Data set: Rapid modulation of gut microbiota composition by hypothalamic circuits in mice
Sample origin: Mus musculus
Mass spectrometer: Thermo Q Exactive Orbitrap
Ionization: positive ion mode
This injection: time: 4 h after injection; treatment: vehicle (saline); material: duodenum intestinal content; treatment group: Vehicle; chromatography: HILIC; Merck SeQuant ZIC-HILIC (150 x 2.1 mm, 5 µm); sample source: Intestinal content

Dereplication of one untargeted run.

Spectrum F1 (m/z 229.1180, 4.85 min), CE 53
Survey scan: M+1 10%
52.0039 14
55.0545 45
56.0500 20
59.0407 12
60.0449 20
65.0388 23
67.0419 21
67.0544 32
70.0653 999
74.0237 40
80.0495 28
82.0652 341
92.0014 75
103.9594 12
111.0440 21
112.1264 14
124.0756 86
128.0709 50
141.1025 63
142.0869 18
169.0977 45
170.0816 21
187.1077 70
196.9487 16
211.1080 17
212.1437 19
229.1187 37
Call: Ion formula C10H17N2O4+; adduct and structure open. Class: Carboxylic acids and derivatives.
Peak assignments: 229.1187 = C10H17N2O4+ precursor; 187.1077 = C8H15N2O3+ (loss of C2H2O); 169.0977 = C8H13N2O2+ (loss of C2H4O2); 141.1025 = C7H13N2O+ (loss of C3H4O3); 128.0709 = C6H10NO2+ (loss of C4H7NO2); 124.0756 = C7H10NO+ (loss of C3H7NO3); 82.0652 = C5H8N+ (loss of C5H9NO4); 74.0237 = C2H4NO2+ (loss of C8H13NO2); 70.0653 = C4H8N+ (loss of C6H9NO4); 55.0545 = C4H7+ (loss of C6H10N2O4)

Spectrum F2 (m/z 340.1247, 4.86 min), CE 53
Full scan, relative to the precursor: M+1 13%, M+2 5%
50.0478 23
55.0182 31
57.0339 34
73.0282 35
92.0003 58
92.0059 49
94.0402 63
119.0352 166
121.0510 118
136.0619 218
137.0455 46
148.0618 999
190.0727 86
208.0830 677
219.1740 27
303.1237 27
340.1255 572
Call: Ion C13H18N5O6+, likely [M+H]+ of C13H17N5O6; structure open. Class: Purine nucleosides.
Ranked candidates for C13H17N5O6 [M+H]+: O=C(O)CCNc1ncnc2c1ncn2C1OC(CO)C(O)C1O (in silico): 19%; none of these: 81%
Peak assignments: 340.1255 = C13H18N5O6+ precursor; 208.0830 = C8H10N5O2+ (loss of C5H8O4); 190.0727 = C8H8N5O+ (loss of C5H10O5); 148.0618 = C6H6N5+ (loss of C7H12O6); 137.0455 = C5H5N4O+; 136.0619 = C5H6N5+; 121.0510 = C5H5N4+; 119.0352 = C5H3N4+; 94.0402 = C4H4N3+

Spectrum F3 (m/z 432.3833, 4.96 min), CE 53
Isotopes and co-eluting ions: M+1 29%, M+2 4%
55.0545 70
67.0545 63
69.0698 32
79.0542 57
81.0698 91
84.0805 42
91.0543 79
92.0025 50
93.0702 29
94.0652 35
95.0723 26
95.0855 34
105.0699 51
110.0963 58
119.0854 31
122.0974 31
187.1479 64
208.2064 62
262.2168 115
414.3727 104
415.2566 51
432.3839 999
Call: Tentative composition C28H50NO2+.
Peak assignments: 432.3839 = C28H50NO2+ precursor; 414.3727 = C28H48NO+ (loss of H2O); 262.2168 = C17H28NO+ (loss of C11H22O); 208.2064 = C14H26N+; 187.1479 = C14H19+; 122.0974 = C8H12N+; 119.0854 = C9H11+; 110.0963 = C7H12N+; 105.0699 = C8H9+; 95.0855 = C7H11+; 94.0652 = C6H8N+; 93.0702 = C7H9+; 91.0543 = C7H7+; 84.0805 = C5H10N+; 81.0698 = C6H9+; 79.0542 = C6H7+; 69.0698 = C5H9+; 67.0545 = C5H7+; 55.0545 = C4H7+

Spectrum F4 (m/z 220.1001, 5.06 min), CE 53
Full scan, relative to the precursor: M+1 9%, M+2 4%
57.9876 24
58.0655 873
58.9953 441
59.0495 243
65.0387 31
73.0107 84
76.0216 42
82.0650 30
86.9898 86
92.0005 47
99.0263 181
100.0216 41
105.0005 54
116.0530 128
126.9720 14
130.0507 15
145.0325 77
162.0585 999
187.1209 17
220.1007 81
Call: Ion C9H18NO3S+, likely [M+H]+ of C9H17NO3S; structure open. Class: Carboxylic acids and derivatives.
Peak assignments: 220.1007 = C9H18NO3S+ precursor; 162.0585 = C6H12NO2S+ (loss of C3H6O); 145.0325 = C6H9O2S+ (loss of C3H9NO); 116.0530 = C5H10NS+ (loss of C4H8O3); 105.0005 = C3H5O2S+ (loss of C6H13NO); 100.0216 = C4H6NS+ (loss of C5H12O3); 99.0263 = C5H7S+ (loss of C4H11NO3); 86.9898 = C3H3OS+ (loss of C6H15NO2); 76.0216 = C2H6NS+ (loss of C7H12O3); 73.0107 = C3H5S+ (loss of C6H13NO3); 59.0495 = C3H7O+ (loss of C6H11NO2S); 58.9953 = C2H3S+ (loss of C7H15NO3); 58.0655 = C3H8N+ (loss of C6H10O3S)

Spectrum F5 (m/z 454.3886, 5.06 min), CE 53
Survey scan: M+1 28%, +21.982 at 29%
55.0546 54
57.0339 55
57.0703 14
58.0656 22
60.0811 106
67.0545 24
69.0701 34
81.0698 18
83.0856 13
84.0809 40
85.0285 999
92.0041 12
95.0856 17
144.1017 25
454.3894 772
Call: Ion formula C27H52NO4+; adduct and structure open. Class: Fatty Acyls.
Peak assignments: 454.3894 = C27H52NO4+ precursor; 85.0285 = C4H5O2+; 84.0809 = C5H10N+; 60.0811 = C3H10N+; 57.0339 = C3H5O+; 55.0546 = C4H7+

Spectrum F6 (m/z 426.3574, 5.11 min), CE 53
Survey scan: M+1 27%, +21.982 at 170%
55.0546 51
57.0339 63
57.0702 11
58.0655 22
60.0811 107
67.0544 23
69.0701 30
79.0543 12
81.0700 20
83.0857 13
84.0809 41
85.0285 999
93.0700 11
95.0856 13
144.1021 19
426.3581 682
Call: Ion formula C25H48NO4+; adduct and structure open. Class: Fatty Acyls.
Peak assignments: 426.3581 = C25H48NO4+ precursor; 85.0285 = C4H5O2+; 84.0809 = C5H10N+; 60.0811 = C3H10N+; 57.0339 = C3H5O+; 55.0546 = C4H7+

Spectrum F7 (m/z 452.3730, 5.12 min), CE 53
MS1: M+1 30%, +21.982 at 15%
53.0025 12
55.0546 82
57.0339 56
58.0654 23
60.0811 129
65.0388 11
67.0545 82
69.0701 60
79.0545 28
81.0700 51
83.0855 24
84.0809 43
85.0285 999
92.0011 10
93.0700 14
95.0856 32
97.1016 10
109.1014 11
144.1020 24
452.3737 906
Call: Ion formula C27H50NO4+; adduct and structure open. Class: Fatty Acyls.
Peak assignments: 452.3737 = C27H50NO4+ precursor; 85.0285 = C4H5O2+; 84.0809 = C5H10N+; 81.0700 = C6H9+; 69.0701 = C5H9+; 67.0545 = C5H7+; 60.0811 = C3H10N+; 57.0339 = C3H5O+; 55.0546 = C4H7+

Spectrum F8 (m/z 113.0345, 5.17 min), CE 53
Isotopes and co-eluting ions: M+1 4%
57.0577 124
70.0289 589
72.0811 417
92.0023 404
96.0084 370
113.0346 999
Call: Ion C4H5N2O2+, likely [M+H]+ of C4H4N2O2; structure open.
Ranked candidates for C4H4N2O2 [M+H]+: Uracil, O=c1cc[nH]c(=O)[nH]1: 7%; 4-iminooxazin-3-one, N=c1cco[nH]c1=O: 6%; none of these: 87%
Peak assignments: 113.0346 = C4H5N2O2+ precursor; 96.0084 = C4H2NO2+ (loss of NH3); 70.0289 = C3H4NO+ (loss of HNCO)

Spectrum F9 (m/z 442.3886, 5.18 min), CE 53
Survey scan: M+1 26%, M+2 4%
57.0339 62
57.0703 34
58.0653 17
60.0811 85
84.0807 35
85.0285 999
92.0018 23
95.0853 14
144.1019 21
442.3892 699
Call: Ion formula C26H52NO4+; adduct and structure open. Class: Fatty Acyls.
Peak assignments: 442.3892 = C26H52NO4+ precursor; 85.0285 = C4H5O2+; 60.0811 = C3H10N+; 57.0339 = C3H5O+

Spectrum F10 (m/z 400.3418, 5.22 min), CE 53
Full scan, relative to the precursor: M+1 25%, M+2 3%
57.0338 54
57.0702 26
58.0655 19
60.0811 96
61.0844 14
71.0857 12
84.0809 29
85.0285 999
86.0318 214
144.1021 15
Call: Ion formula C23H46NO4+; adduct and structure open. Class: Fatty Acyls.
Peak assignments: 85.0285 = C4H5O2+; 60.0811 = C3H10N+; 57.0338 = C3H5O+

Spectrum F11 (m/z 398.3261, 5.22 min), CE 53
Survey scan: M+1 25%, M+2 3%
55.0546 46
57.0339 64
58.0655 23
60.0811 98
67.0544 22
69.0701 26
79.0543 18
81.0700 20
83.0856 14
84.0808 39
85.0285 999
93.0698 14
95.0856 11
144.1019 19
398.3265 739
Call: acylcarnitine; CAR 16:1; C23H43NO4; [M+H]+. Double-bond position and branching are not determined.
Peak assignments: 398.3265 = C23H44NO4+ precursor; 85.0285 = C4H5O2+; 60.0811 = C3H10N+; 57.0339 = C3H5O+; 55.0546 = C4H7+

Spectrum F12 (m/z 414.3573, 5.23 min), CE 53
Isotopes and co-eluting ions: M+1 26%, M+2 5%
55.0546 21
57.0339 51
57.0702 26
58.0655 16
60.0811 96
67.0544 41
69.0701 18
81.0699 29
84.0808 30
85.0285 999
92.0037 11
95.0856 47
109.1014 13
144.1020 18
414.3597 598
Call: acylcarnitine; CAR 17:0; C24H47NO4; [M+H]+.
Peak assignments: 414.3597 = C24H48NO4+ precursor; 95.0856 = C7H11+; 85.0285 = C4H5O2+; 67.0544 = C5H7+; 60.0811 = C3H10N+; 57.0339 = C3H5O+

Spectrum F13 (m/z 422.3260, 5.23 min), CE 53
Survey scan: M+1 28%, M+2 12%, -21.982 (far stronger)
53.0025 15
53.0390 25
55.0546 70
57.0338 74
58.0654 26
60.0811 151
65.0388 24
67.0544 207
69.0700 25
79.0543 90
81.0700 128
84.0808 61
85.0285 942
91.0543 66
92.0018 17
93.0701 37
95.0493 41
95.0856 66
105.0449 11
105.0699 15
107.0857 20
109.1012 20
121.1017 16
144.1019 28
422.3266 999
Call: Ion formula C25H44NO4+; adduct and structure open. Class: Fatty Acyls.
Peak assignments: 422.3266 = C25H44NO4+ precursor; 95.0856 = C7H11+; 95.0493 = C6H7O+; 91.0543 = C7H7+; 85.0285 = C4H5O2+; 84.0808 = C5H10N+; 81.0700 = C6H9+; 79.0543 = C6H7+; 67.0544 = C5H7+; 60.0811 = C3H10N+; 57.0338 = C3H5O+; 55.0546 = C4H7+

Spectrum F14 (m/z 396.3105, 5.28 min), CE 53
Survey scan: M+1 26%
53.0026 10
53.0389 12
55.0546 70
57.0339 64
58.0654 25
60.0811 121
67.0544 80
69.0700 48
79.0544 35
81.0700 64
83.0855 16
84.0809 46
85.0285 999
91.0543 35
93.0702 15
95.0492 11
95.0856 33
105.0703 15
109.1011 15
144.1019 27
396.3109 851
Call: Ion formula C23H42NO4+; adduct and structure open. Class: Fatty Acyls.
Peak assignments: 396.3109 = C23H42NO4+ precursor; 85.0285 = C4H5O2+; 84.0809 = C5H10N+; 81.0700 = C6H9+; 69.0700 = C5H9+; 67.0544 = C5H7+; 60.0811 = C3H10N+; 57.0339 = C3H5O+; 55.0546 = C4H7+

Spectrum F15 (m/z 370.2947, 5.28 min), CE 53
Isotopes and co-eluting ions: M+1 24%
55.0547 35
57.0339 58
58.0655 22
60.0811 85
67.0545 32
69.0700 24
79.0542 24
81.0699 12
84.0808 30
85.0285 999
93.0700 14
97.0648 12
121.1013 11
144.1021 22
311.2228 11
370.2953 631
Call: Level 3: CAR 14:1 | C21H39NO4 | [M+H]+. Double-bond position and branching are not determined.
Peak assignments: 370.2953 = C21H40NO4+ precursor; 85.0285 = C4H5O2+; 60.0811 = C3H10N+; 57.0339 = C3H5O+

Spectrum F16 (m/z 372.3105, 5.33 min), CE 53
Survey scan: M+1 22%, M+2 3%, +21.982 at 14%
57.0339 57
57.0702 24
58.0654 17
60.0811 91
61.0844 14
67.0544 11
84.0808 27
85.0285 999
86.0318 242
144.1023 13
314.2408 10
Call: C21H41NO4, seen as [M+H]+: CAR 14:0. (acylcarnitine).
Peak assignments: 144.1023 = C7H14NO2+; 85.0285 = C4H5O2+; 60.0811 = C3H10N+; 58.0654 = C3H8N+; 57.0702 = C4H9+; 57.0339 = C3H5O+

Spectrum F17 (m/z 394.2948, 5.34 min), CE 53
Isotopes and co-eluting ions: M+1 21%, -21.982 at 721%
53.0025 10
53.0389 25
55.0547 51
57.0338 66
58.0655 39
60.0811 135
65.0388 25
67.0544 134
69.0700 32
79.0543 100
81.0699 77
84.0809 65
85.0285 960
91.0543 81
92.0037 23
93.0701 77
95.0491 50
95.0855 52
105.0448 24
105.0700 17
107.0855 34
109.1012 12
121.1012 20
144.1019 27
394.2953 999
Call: Ion formula C23H40NO4+; adduct and structure open. Class: Fatty Acyls.
Peak assignments: 394.2953 = C23H40NO4+ precursor; 95.0855 = C7H11+; 95.0491 = C6H7O+; 93.0701 = C7H9+; 91.0543 = C7H7+; 85.0285 = C4H5O2+; 84.0809 = C5H10N+; 81.0699 = C6H9+; 79.0543 = C6H7+; 67.0544 = C5H7+; 60.0811 = C3H10N+; 58.0655 = C3H8N+; 57.0338 = C3H5O+; 55.0547 = C4H7+

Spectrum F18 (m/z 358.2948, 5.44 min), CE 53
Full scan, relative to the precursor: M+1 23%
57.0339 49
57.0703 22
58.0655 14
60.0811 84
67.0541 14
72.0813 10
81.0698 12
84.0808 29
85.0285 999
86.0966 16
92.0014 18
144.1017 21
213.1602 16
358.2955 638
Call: Ion formula C20H40NO4+; adduct and structure open. Class: Fatty Acyls.
Peak assignments: 358.2955 = C20H40NO4+ precursor; 85.0285 = C4H5O2+; 60.0811 = C3H10N+; 57.0339 = C3H5O+

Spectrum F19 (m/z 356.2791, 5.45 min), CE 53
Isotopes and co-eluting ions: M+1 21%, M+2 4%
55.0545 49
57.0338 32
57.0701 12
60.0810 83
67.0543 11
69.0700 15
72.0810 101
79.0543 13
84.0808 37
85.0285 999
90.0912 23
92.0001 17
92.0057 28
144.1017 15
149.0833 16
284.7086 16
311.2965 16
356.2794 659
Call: Ion formula C20H38NO4+; adduct and structure open. Class: Fatty Acyls.
Peak assignments: 356.2794 = C20H38NO4+ precursor; 85.0285 = C4H5O2+; 72.0810 = C4H10N+; 60.0810 = C3H10N+; 55.0545 = C4H7+

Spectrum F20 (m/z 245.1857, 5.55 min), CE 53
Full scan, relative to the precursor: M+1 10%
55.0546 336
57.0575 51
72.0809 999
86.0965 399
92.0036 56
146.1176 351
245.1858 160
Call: Ion C12H25N2O3+, likely [M+H]+ of C12H24N2O3; structure open. Class: Carboxylic acids and derivatives.
Peak assignments: 245.1858 = C12H25N2O3+ precursor; 146.1176 = C7H16NO2+ (loss of C5H9NO); 86.0965 = C5H12N+ (loss of C7H13NO3); 72.0809 = C4H10N+ (loss of C8H15NO3); 55.0546 = C4H7+ (loss of C8H18N2O3)
